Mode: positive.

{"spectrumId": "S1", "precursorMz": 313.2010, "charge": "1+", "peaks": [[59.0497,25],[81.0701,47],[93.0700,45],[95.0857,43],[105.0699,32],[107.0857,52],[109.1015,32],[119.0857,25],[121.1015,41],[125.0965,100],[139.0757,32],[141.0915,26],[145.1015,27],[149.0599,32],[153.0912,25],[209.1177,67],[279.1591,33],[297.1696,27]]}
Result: Ion formula C17H29O5+; adduct and structure open. Estimated probability 0.95. Retention 218 s.
Fragment ions: 59.0497 = C3H7O+; 81.0701 = C6H9+; 93.0700 = C7H9+; 95.0857 = C7H11+; 105.0699 = C8H9+; 107.0857 = C8H11+; 109.1015 = C8H13+; 119.0857 = C9H11+; 121.1015 = C9H13+; 125.0965 = C8H13O+; 139.0757 = C8H11O2+; 141.0915 = C8H13O2+; 145.1015 = C11H13+; 149.0599 = C9H9O2+; 153.0912 = C9H13O2+; 209.1177 = C12H17O3+; 279.1591 = C16H23O4+ (CH6O lost); 297.1696 = C16H25O5+ (CH4 lost)

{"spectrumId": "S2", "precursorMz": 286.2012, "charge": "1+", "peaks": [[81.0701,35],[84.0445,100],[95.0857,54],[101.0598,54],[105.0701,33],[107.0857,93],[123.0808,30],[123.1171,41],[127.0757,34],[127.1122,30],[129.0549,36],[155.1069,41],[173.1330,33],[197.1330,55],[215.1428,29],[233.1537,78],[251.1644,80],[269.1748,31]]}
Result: Ion formula C15H28NO4+; adduct and structure open. Estimated probability 1.00. Retention 220 s.
Fragment ions: 81.0701 = C6H9+; 95.0857 = C7H11+; 101.0598 = C5H9O2+; 105.0701 = C8H9+; 107.0857 = C8H11+; 123.0808 = C8H11O+; 123.1171 = C9H15+; 127.0757 = C7H11O2+; 127.1122 = C8H15O+; 129.0549 = C6H9O3+; 155.1069 = C9H15O2+; 173.1330 = C13H17+; 197.1330 = C15H17+ (H11NO4 lost); 215.1428 = C15H19O+ (H9NO3 lost); 233.1537 = C15H21O2+ (2 H2O + NH3 lost); 251.1644 = C15H23O3+ (H2O + NH3 lost); 269.1748 = C15H25O4+ (NH3 lost)

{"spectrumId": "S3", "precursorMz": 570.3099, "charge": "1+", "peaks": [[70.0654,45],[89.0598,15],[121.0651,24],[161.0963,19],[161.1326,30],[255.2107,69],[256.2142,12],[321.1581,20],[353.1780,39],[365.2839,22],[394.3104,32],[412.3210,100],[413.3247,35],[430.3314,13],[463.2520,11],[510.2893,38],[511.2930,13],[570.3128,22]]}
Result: Likely formula C29H47NO8S ([M+H]+, ion C29H48NO8S+). Estimated probability 0.92. Retention 221 s.
Fragment ions: 70.0654 = C4H8N+; 121.0651 = C8H9O+; 161.0963 = C11H13O+; 161.1326 = C12H17+; 255.2107 = C19H27+; 321.1581 = C17H23NO5+•; 353.1780 = C19H29O4S+; 365.2839 = C26H37O+; 394.3104 = C27H40NO+; 412.3210 = C27H42NO2+; 430.3314 = C27H44NO3+; 463.2520 = C26H39O5S+; 510.2893 = C27H44NO6S+ (C2H4O2 lost); 570.3128 = C29H48NO8S+ (precursor)

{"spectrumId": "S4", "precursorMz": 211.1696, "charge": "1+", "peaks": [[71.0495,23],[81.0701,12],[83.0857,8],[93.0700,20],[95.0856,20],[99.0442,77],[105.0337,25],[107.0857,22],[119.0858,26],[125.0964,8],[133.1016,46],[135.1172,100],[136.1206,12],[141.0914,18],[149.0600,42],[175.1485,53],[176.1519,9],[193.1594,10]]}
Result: Likely formula C13H22O2 ([M+H]+, ion C13H23O2+). Estimated probability 0.94. Retention 221 s.
Fragment ions: 71.0495 = C4H7O+; 81.0701 = C6H9+; 83.0857 = C6H11+; 93.0700 = C7H9+; 95.0856 = C7H11+; 99.0442 = C5H7O2+; 107.0857 = C8H11+; 125.0964 = C8H13O+ (C5H10O lost); 133.1016 = C10H13+ (C3H10O2 lost); 135.1172 = C10H15+ (C3H8O2 lost); 141.0914 = C8H13O2+ (C5H10 lost); 175.1485 = C13H19+ (2 H2O lost); 193.1594 = C13H21O+ (H2O lost)

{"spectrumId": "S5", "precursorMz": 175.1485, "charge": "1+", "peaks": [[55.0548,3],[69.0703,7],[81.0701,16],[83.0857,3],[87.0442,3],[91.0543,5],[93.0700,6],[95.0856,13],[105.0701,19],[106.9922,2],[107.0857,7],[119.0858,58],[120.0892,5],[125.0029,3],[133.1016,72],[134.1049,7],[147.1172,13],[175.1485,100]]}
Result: Ion formula C13H19+; adduct and structure open. Estimated probability 1.00. Retention 221 s.
Fragment ions: 55.0548 = C4H7+; 69.0703 = C5H9+; 81.0701 = C6H9+ (C7H10 lost); 91.0543 = C7H7+ (C6H12 lost); 93.0700 = C7H9+ (C6H10 lost); 95.0856 = C7H11+ (C6H8 lost); 105.0701 = C8H9+ (C5H10 lost); 107.0857 = C8H11+ (C5H8 lost); 119.0858 = C9H11+ (C4H8 lost); 133.1016 = C10H13+ (C3H6 lost); 147.1172 = C11H15+ (C2H4 lost); 175.1485 = C13H19+ (precursor)
Structure candidates for C13H20O [M+H-H2O]+, most likely first: 12% 2,5,5-trimethyl-1,3,6,7-tetrahydronaphthalen-2-ol, CC1(O)CC=C2C(=CCCC2(C)C)C1; 3% CC1=CC2=CC(O)CC(C)(C)C2CC1 (in silico); 85% not listed

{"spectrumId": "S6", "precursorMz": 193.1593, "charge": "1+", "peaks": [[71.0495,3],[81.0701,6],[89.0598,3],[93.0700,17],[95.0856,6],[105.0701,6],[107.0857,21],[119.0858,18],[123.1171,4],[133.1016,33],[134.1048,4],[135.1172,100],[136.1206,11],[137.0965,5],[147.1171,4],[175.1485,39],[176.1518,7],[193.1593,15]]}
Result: Likely formula C13H20O ([M+H]+, ion C13H21O+). Estimated probability 0.80. Retention 222 s.
Fragment ions: 81.0701 = C6H9+; 93.0700 = C7H9+; 95.0856 = C7H11+ (C6H10O lost); 105.0701 = C8H9+ (C5H12O lost); 107.0857 = C8H11+ (C5H10O lost); 119.0858 = C9H11+ (C4H10O lost); 123.1171 = C9H15+ (C4H6O lost); 133.1016 = C10H13+ (C3H8O lost); 135.1172 = C10H15+ (C3H6O lost); 137.0965 = C9H13O+ (C4H8 lost); 175.1485 = C13H19+ (H2O lost); 193.1593 = C13H21O+ (precursor)
Structure candidates for C13H20O [M+H]+, most likely first: 10% Ionone, CC(=O)C=CC1C(C)=CCCC1(C)C; 5% 1-(3-methyl-6-prop-1-en-2-ylcyclohex-2-en-1-yl)propan-2-one, C=C(C)C1CCC(C)=CC1CC(C)=O; 4% pseudoionone, CC(=O)C=CC=C(C)CCC=C(C)C; 81% not listed

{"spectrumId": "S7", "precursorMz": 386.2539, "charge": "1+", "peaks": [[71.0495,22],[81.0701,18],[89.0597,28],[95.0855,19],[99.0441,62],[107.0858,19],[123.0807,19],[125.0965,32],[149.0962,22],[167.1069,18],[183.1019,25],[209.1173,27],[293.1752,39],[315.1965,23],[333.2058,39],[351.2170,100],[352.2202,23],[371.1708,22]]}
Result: Likely formula C20H32O6 ([M+NH4]+, ion C20H36NO6+). Estimated probability 0.97. Retention 226 s.
Fragment ions: 71.0495 = C4H7O+; 81.0701 = C6H9+; 89.0597 = C4H9O2+; 95.0855 = C7H11+; 99.0441 = C5H7O2+; 107.0858 = C8H11+; 123.0807 = C8H11O+; 125.0965 = C8H13O+; 149.0962 = C10H13O+; 167.1069 = C10H15O2+; 183.1019 = C10H15O3+; 209.1173 = C12H17O3+; 293.1752 = C17H25O4+ (C3H11NO2 lost); 315.1965 = C20H27O3+ (H9NO3 lost); 333.2058 = C20H29O4+ (2 H2O + NH3 lost); 351.2170 = C20H31O5+ (H2O + NH3 lost)

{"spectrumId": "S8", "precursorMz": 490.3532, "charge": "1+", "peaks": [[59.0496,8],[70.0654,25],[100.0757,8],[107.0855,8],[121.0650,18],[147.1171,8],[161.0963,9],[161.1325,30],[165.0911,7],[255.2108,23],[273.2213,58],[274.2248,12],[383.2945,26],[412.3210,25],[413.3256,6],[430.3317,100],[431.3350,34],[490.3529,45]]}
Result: Likely formula C29H47NO5 ([M+H]+, ion C29H48NO5+). Estimated probability 0.92. Retention 227 s.
Fragment ions: 59.0496 = C3H7O+; 70.0654 = C4H8N+; 100.0757 = C5H10NO+; 107.0855 = C8H11+; 121.0650 = C8H9O+; 147.1171 = C11H15+; 161.0963 = C11H13O+; 161.1325 = C12H17+; 165.0911 = C10H13O2+; 255.2108 = C19H27+; 273.2213 = C19H29O+; 383.2945 = C26H39O2+; 412.3210 = C27H42NO2+ (C2H6O3 lost); 430.3317 = C27H44NO3+ (C2H4O2 lost); 490.3529 = C29H48NO5+ (precursor)
Structure candidates for C29H47NO5 [M+H]+, most likely first: 15% CC(=O)OC1CC(CO)CNC12OC1CC3C4CCC5CC(O)CCC5(C)C4CCC3(C)C1C2C (in silico); 3% CC(=O)OC1CCC2(C)C(CCC3C2CCC2(C)C3CC3OC4(NCC(CO)CC4O)C(C)C32)C1 (in silico); 82% not listed

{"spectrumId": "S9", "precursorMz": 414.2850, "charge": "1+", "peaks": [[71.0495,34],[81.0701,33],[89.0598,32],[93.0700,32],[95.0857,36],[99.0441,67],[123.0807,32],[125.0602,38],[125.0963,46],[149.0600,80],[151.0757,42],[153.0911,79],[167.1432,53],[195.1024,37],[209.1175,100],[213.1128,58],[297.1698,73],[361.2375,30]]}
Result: Ion formula C22H40NO6+; adduct and structure open. Estimated probability 0.99. Retention 229 s.
Fragment ions: 71.0495 = C4H7O+; 81.0701 = C6H9+; 93.0700 = C7H9+; 95.0857 = C7H11+; 99.0441 = C5H7O2+; 123.0807 = C8H11O+; 125.0602 = C7H9O2+; 125.0963 = C8H13O+; 149.0600 = C9H9O2+; 151.0757 = C9H11O2+; 153.0911 = C9H13O2+; 167.1432 = C11H19O+; 195.1024 = C11H15O3+; 209.1175 = C12H17O3+; 213.1128 = C11H17O4+; 297.1698 = C16H25O5+; 361.2375 = C22H33O4+ (2 H2O + NH3 lost)

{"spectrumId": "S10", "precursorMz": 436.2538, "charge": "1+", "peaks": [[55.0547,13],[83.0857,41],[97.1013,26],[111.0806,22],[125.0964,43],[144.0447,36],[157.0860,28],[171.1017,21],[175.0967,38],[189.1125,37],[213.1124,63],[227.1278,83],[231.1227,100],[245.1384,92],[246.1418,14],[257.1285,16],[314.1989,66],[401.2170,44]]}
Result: Ion formula C20H38NO9+; adduct and structure open. Estimated probability 0.98. Retention 229 s.
Fragment ions: 55.0547 = C4H7+; 83.0857 = C6H11+; 97.1013 = C7H13+; 111.0806 = C7H11O+; 125.0964 = C8H13O+; 157.0860 = C8H13O3+; 171.1017 = C9H15O3+; 175.0967 = C8H15O4+; 189.1125 = C9H17O4+; 213.1124 = C11H17O4+; 227.1278 = C12H19O4+; 231.1227 = C11H19O5+; 245.1384 = C12H21O5+; 401.2170 = C20H33O8+ (H2O + NH3 lost)

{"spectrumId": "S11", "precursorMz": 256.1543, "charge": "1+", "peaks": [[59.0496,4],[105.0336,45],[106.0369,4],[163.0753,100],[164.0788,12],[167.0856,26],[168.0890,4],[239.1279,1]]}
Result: Ion formula C13H22NO4+; adduct and structure open. Estimated probability 1.00. Retention 230 s.
Fragment ions: 59.0496 = C3H7O+; 105.0336 = C7H5O+; 163.0753 = C10H11O2+ (C3H11NO2 lost); 167.0856 = C13H11+ (H11NO4 lost)

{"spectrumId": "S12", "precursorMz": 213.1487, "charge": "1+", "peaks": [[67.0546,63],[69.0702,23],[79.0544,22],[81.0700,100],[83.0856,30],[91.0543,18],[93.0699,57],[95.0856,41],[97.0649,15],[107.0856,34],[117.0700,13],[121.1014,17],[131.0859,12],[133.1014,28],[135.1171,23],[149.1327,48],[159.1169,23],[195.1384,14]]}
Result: Ion formula C12H21O3+; adduct and structure open. Estimated probability 1.00. Retention 231 s.
Fragment ions: 67.0546 = C5H7+; 69.0702 = C5H9+; 79.0544 = C6H7+; 81.0700 = C6H9+; 83.0856 = C6H11+; 91.0543 = C7H7+; 93.0699 = C7H9+; 95.0856 = C7H11+; 97.0649 = C6H9O+; 107.0856 = C8H11+; 117.0700 = C9H9+ (C3H12O3 lost); 121.1014 = C9H13+ (C3H8O3 lost); 131.0859 = C10H11+ (C2H10O3 lost); 133.1014 = C10H13+ (C2H8O3 lost); 135.1171 = C10H15+ (C2H6O3 lost); 149.1327 = C11H17+ (CH2O2 + H2O lost); 159.1169 = C12H15+ (3 H2O lost); 195.1384 = C12H19O2+ (H2O lost)

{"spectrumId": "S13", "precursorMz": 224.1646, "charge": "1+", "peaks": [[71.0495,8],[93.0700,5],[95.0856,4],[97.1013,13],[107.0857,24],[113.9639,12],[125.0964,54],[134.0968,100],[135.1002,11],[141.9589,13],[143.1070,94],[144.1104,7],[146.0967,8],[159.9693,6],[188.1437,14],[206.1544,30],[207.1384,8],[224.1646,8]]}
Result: Ion formula C13H22NO2+; adduct and structure open. Estimated probability 1.00. Retention 231 s.
Fragment ions: 71.0495 = C4H7O+; 93.0700 = C7H9+; 95.0856 = C7H11+; 97.1013 = C7H13+; 107.0857 = C8H11+; 125.0964 = C8H13O+ (C5H9NO lost); 134.0968 = C9H12N+ (C4H10O2 lost); 143.1070 = C8H15O2+ (C5H7N lost); 146.0967 = C10H12N+ (C3H10O2 lost); 188.1437 = C13H18N+ (2 H2O lost); 206.1544 = C13H20NO+ (H2O lost); 207.1384 = C13H19O2+ (NH3 lost); 224.1646 = C13H22NO2+ (precursor)

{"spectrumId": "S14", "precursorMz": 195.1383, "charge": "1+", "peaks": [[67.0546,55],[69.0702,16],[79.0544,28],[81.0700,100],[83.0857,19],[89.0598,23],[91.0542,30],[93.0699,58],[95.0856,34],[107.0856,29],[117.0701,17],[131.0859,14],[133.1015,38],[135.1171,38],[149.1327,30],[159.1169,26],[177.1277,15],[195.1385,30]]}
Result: Ion formula C12H19O2+; adduct and structure open. Estimated probability 1.00. Retention 232 s.
Fragment ions: 67.0546 = C5H7+; 69.0702 = C5H9+; 79.0544 = C6H7+; 81.0700 = C6H9+; 83.0857 = C6H11+; 91.0542 = C7H7+; 93.0699 = C7H9+; 95.0856 = C7H11+; 107.0856 = C8H11+ (C4H8O2 lost); 117.0701 = C9H9+ (C3H10O2 lost); 131.0859 = C10H11+ (C2H8O2 lost); 133.1015 = C10H13+ (C2H6O2 lost); 135.1171 = C10H15+ (C2H4O2 lost); 149.1327 = C11H17+ (CH2O2 lost); 159.1169 = C12H15+ (2 H2O lost); 177.1277 = C12H17O+ (H2O lost); 195.1385 = C12H19O2+ (precursor)

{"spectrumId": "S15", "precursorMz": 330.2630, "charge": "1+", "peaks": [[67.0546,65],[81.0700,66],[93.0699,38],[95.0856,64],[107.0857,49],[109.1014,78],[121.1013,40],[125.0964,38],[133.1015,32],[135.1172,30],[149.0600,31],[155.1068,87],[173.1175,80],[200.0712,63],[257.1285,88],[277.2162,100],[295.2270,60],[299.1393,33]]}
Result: Likely formula C18H32O4 ([M+NH4]+, ion C18H36NO4+). Estimated probability 0.93. Retention 234 s.
Fragment ions: 67.0546 = C5H7+; 81.0700 = C6H9+; 93.0699 = C7H9+; 95.0856 = C7H11+; 107.0857 = C8H11+; 109.1014 = C8H13+; 121.1013 = C9H13+; 125.0964 = C8H13O+; 133.1015 = C10H13+; 135.1172 = C10H15+; 149.0600 = C9H9O2+; 155.1068 = C9H15O2+; 173.1175 = C9H17O3+; 277.2162 = C18H29O2+ (2 H2O + NH3 lost); 295.2270 = C18H31O3+ (H2O + NH3 lost)

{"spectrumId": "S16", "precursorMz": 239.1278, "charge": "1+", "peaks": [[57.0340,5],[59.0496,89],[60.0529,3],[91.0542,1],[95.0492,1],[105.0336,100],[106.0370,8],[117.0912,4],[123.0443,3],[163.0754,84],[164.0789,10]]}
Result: Likely formula C13H18O4 ([M+H]+, ion C13H19O4+). Estimated probability 0.99. Retention 235 s.
Fragment ions: 57.0340 = C3H5O+; 59.0496 = C3H7O+; 105.0336 = C7H5O+; 163.0754 = C10H11O2+ (C3H8O2 lost)
Structure candidates for C13H18O4 [M+H]+, most likely first: 5% 1-(1-hydroxypropan-2-yloxy)propan-2-yl benzoate, CC(CO)OCC(C)OC(=O)c1ccccc1; 4% 3-(3-hydroxypropoxy)propyl benzoate, O=C(OCCCOCCCO)c1ccccc1; 3% 1-(2-hydroxypropoxy)propan-2-yl benzoate, CC(O)COCC(C)OC(=O)c1ccccc1; 88% not listed

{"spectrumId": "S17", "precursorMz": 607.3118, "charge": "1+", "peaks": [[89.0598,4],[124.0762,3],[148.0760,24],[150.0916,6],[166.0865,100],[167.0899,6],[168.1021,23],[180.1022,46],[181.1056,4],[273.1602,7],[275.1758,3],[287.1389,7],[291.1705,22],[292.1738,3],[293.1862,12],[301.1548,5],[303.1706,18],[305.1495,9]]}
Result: Ion formula C33H43N4O7+; adduct and structure open. Likely class: Tetrapyrroles and derivatives. Estimated probability 0.97. Retention 235 s.
Fragment ions: 148.0760 = C9H10NO+; 150.0916 = C9H12NO+; 166.0865 = C9H12NO2+; 168.1021 = C9H14NO2+; 180.1022 = C10H14NO2+; 273.1602 = C16H21N2O2+; 287.1389 = C16H19N2O3+; 291.1705 = C16H23N2O3+; 293.1862 = C16H25N2O3+; 301.1548 = C17H21N2O3+; 303.1706 = C17H23N2O3+; 305.1495 = C16H21N2O4+

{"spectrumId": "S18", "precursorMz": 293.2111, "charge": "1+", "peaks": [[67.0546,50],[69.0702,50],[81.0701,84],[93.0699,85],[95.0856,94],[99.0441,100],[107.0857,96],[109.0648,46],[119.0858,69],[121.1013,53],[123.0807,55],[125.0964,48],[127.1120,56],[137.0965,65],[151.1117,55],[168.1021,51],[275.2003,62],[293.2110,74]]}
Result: Ion formula C18H29O3+; adduct and structure open. Estimated probability 1.00. Retention 237 s.
Fragment ions: 67.0546 = C5H7+; 69.0702 = C5H9+; 81.0701 = C6H9+; 93.0699 = C7H9+; 95.0856 = C7H11+; 99.0441 = C5H7O2+; 107.0857 = C8H11+; 109.0648 = C7H9O+; 119.0858 = C9H11+; 121.1013 = C9H13+; 123.0807 = C8H11O+; 125.0964 = C8H13O+; 127.1120 = C8H15O+; 137.0965 = C9H13O+; 151.1117 = C10H15O+; 275.2003 = C18H27O2+ (H2O lost); 293.2110 = C18H29O3+ (precursor)

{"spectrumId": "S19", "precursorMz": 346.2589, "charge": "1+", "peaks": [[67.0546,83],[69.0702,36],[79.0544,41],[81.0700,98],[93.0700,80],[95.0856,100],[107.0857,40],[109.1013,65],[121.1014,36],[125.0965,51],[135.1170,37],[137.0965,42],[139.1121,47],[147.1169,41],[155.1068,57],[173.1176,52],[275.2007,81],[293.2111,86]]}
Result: Ion formula C18H36NO5+; adduct and structure open. Estimated probability 1.00. Retention 237 s.
Fragment ions: 67.0546 = C5H7+; 69.0702 = C5H9+; 79.0544 = C6H7+; 81.0700 = C6H9+; 93.0700 = C7H9+; 95.0856 = C7H11+; 107.0857 = C8H11+; 109.1013 = C8H13+; 121.1014 = C9H13+; 125.0965 = C8H13O+; 135.1170 = C10H15+; 137.0965 = C9H13O+; 139.1121 = C9H15O+; 147.1169 = C11H15+; 155.1068 = C9H15O2+; 173.1176 = C9H17O3+; 275.2007 = C18H27O2+ (H9NO3 lost); 293.2111 = C18H29O3+ (2 H2O + NH3 lost)

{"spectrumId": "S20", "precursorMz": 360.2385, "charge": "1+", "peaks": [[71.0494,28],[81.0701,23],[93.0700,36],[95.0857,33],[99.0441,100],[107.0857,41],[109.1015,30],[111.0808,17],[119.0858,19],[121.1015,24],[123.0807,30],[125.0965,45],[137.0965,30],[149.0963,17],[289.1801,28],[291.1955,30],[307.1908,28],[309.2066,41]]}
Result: Likely formula C18H30O6 ([M+NH4]+, ion C18H34NO6+). Estimated probability 0.96. Retention 238 s.
Fragment ions: 71.0494 = C4H7O+; 81.0701 = C6H9+; 93.0700 = C7H9+; 95.0857 = C7H11+; 99.0441 = C5H7O2+; 107.0857 = C8H11+; 109.1015 = C8H13+; 111.0808 = C7H11O+; 119.0858 = C9H11+; 121.1015 = C9H13+; 123.0807 = C8H11O+; 125.0965 = C8H13O+; 137.0965 = C9H13O+; 149.0963 = C10H13O+; 289.1801 = C18H25O3+ (H9NO3 lost); 307.1908 = C18H27O4+ (2 H2O + NH3 lost)

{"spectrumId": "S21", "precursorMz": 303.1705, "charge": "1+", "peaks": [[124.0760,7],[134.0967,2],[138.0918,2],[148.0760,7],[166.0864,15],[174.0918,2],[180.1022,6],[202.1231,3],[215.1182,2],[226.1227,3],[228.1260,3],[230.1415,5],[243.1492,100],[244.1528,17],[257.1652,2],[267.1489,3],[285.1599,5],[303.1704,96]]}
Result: Ion formula C17H23N2O3+; adduct and structure open. May be an in-source fragment. Estimated probability 0.99. Retention 238 s.
Fragment ions: 124.0760 = C7H10NO+; 148.0760 = C9H10NO+; 166.0864 = C9H12NO2+; 180.1022 = C10H14NO2+; 243.1492 = C15H19N2O+ (C2H4O2 lost); 285.1599 = C17H21N2O2+ (H2O lost); 303.1704 = C17H23N2O3+ (precursor)

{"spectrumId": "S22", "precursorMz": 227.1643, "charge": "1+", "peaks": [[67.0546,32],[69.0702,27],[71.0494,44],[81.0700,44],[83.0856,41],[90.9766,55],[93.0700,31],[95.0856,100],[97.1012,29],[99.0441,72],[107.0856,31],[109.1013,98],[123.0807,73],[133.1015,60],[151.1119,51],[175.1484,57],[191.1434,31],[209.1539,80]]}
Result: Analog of 7-methylidene-10-oxo-4-propan-2-ylundec-5-enoic acid (C=C(C=CC(CCC(=O)O)C(C)C)CCC(C)=O); mass difference -26.0157, -C2H2. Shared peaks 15, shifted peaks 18. Likely C13H22O3, observed as [M+H]+. The scaffold is a hypothesis. Retention 239 s.
Fragment ions: 67.0546 = C5H7+; 69.0702 = C5H9+; 71.0494 = C4H7O+; 81.0700 = C6H9+; 83.0856 = C6H11+; 93.0700 = C7H9+; 95.0856 = C7H11+; 99.0441 = C5H7O2+; 107.0856 = C8H11+; 109.1013 = C8H13+; 123.0807 = C8H11O+; 133.1015 = C10H13+ (C3H10O3 lost); 151.1119 = C10H15O+ (C3H8O2 lost); 191.1434 = C13H19O+ (2 H2O lost); 209.1539 = C13H21O2+ (H2O lost)

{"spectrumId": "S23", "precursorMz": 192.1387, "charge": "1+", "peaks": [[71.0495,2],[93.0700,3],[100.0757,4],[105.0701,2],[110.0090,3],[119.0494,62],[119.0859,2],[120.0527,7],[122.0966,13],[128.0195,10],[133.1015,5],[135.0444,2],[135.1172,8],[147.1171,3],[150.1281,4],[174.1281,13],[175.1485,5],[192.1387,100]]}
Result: Ion formula C12H18NO+; adduct and structure open. Estimated probability 0.98. Retention 240 s.
Fragment ions: 93.0700 = C7H9+ (C5H9NO lost); 100.0757 = C5H10NO+ (C7H8 lost); 119.0494 = C8H7O+ (C4H11N lost); 122.0966 = C8H12N+ (C4H6O lost); 133.1015 = C10H13+ (C2H5NO lost); 135.1172 = C10H15+ (C2H3NO lost); 147.1171 = C11H15+ (CH3NO lost); 150.1281 = C10H16N+ (C2H2O lost); 174.1281 = C12H16N+ (H2O lost); 192.1387 = C12H18NO+ (precursor)

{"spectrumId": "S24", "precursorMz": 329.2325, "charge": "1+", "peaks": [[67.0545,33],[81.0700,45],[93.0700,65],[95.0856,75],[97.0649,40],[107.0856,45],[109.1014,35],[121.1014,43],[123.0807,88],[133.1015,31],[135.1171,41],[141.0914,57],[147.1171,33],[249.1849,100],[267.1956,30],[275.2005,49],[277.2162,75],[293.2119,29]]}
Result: Ion formula C18H33O5+; adduct and structure open. Estimated probability 0.99. Retention 241 s.
Fragment ions: 67.0545 = C5H7+; 81.0700 = C6H9+; 93.0700 = C7H9+; 95.0856 = C7H11+; 97.0649 = C6H9O+; 107.0856 = C8H11+; 109.1014 = C8H13+; 121.1014 = C9H13+; 123.0807 = C8H11O+; 133.1015 = C10H13+; 135.1171 = C10H15+; 141.0914 = C8H13O2+; 147.1171 = C11H15+; 249.1849 = C16H25O2+ (C2H8O3 lost); 267.1956 = C16H27O3+ (C2H6O2 lost); 275.2005 = C18H27O2+ (3 H2O lost); 293.2119 = C18H29O3+ (2 H2O lost)

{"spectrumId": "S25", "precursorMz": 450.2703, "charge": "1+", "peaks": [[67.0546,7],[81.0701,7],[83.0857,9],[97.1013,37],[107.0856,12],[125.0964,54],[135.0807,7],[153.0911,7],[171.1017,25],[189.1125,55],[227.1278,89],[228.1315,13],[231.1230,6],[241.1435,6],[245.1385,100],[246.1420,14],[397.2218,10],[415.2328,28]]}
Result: Best ion formula, uncertain: C21H40NO9+. Retention 241 s.
Fragment ions: 67.0546 = C5H7+; 81.0701 = C6H9+; 83.0857 = C6H11+; 97.1013 = C7H13+; 107.0856 = C8H11+; 125.0964 = C8H13O+; 135.0807 = C9H11O+; 153.0911 = C9H13O2+; 171.1017 = C9H15O3+; 189.1125 = C9H17O4+; 227.1278 = C12H19O4+; 231.1230 = C11H19O5+; 241.1435 = C13H21O4+; 245.1385 = C12H21O5+; 397.2218 = C21H33O7+ (2 H2O + NH3 lost); 415.2328 = C21H35O8+ (H2O + NH3 lost)

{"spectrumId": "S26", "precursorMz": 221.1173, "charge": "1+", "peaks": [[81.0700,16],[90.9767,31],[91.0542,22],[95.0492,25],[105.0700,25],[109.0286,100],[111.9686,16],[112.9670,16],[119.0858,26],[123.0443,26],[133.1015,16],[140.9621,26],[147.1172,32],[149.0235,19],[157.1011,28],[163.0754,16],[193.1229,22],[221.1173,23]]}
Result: Ion formula C13H17O3+; adduct and structure open. Estimated probability 0.99. Retention 242 s.
Fragment ions: 81.0700 = C6H9+; 91.0542 = C7H7+; 95.0492 = C6H7O+; 105.0700 = C8H9+; 109.0286 = C6H5O2+; 119.0858 = C9H11+; 123.0443 = C7H7O2+ (C6H10O lost); 133.1015 = C10H13+ (C3H4O3 lost); 147.1172 = C11H15+ (C2H2O3 lost); 149.0235 = C8H5O3+ (C5H12 lost); 157.1011 = C12H13+ (CH2O2 + H2O lost); 163.0754 = C10H11O2+ (C3H6O lost); 193.1229 = C12H17O2+ (CO lost); 221.1173 = C13H17O3+ (precursor)

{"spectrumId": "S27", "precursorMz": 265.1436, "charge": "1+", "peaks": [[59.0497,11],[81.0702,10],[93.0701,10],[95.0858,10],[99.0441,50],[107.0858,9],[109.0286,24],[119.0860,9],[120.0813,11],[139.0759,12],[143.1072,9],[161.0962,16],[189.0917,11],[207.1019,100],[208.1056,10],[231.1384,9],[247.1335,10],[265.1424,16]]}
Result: The ion is best explained as C15H21O4+. Retention 243 s.
Fragment ions: 59.0497 = C3H7O+; 81.0702 = C6H9+; 93.0701 = C7H9+; 95.0858 = C7H11+; 99.0441 = C5H7O2+; 107.0858 = C8H11+; 109.0286 = C6H5O2+; 119.0860 = C9H11+; 139.0759 = C8H11O2+; 143.1072 = C8H15O2+; 161.0962 = C11H13O+; 189.0917 = C12H13O2+ (C3H8O2 lost); 207.1019 = C12H15O3+ (C3H6O lost); 247.1335 = C15H19O3+ (H2O lost); 265.1424 = C15H21O4+ (precursor)

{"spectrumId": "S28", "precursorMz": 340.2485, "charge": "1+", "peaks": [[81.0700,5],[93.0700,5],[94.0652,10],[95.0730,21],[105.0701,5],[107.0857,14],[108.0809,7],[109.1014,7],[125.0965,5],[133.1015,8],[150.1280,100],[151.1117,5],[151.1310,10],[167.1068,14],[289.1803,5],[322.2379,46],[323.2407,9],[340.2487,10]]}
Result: Likely formula C19H33NO4 ([M+H]+, ion C19H34NO4+). Estimated probability 0.88. Retention 245 s.
Fragment ions: 81.0700 = C6H9+; 93.0700 = C7H9+; 94.0652 = C6H8N+; 105.0701 = C8H9+; 107.0857 = C8H11+; 108.0809 = C7H10N+; 109.1014 = C8H13+; 125.0965 = C8H13O+; 133.1015 = C10H13+; 150.1280 = C10H16N+; 151.1117 = C10H15O+; 167.1068 = C10H15O2+; 322.2379 = C19H32NO3+ (H2O lost); 340.2487 = C19H34NO4+ (precursor)

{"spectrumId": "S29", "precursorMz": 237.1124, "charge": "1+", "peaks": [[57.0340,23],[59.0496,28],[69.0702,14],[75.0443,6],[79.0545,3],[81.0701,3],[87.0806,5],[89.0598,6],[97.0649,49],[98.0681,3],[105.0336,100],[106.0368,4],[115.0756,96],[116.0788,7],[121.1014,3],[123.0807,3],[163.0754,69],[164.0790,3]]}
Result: Likely formula C13H16O4 ([M+H]+, ion C13H17O4+). Estimated probability 0.97. Retention 245 s.
Fragment ions: 57.0340 = C3H5O+; 59.0496 = C3H7O+; 69.0702 = C5H9+; 75.0443 = C3H7O2+; 87.0806 = C5H11O+; 89.0598 = C4H9O2+; 97.0649 = C6H9O+; 105.0336 = C7H5O+; 115.0756 = C6H11O2+; 163.0754 = C10H11O2+ (C3H6O2 lost)

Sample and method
Species: Homo sapiens
Instrument: Q Exactive
Study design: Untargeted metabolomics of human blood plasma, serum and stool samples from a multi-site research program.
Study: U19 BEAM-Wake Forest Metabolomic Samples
Keywords: Serum, Plasma, Fecal
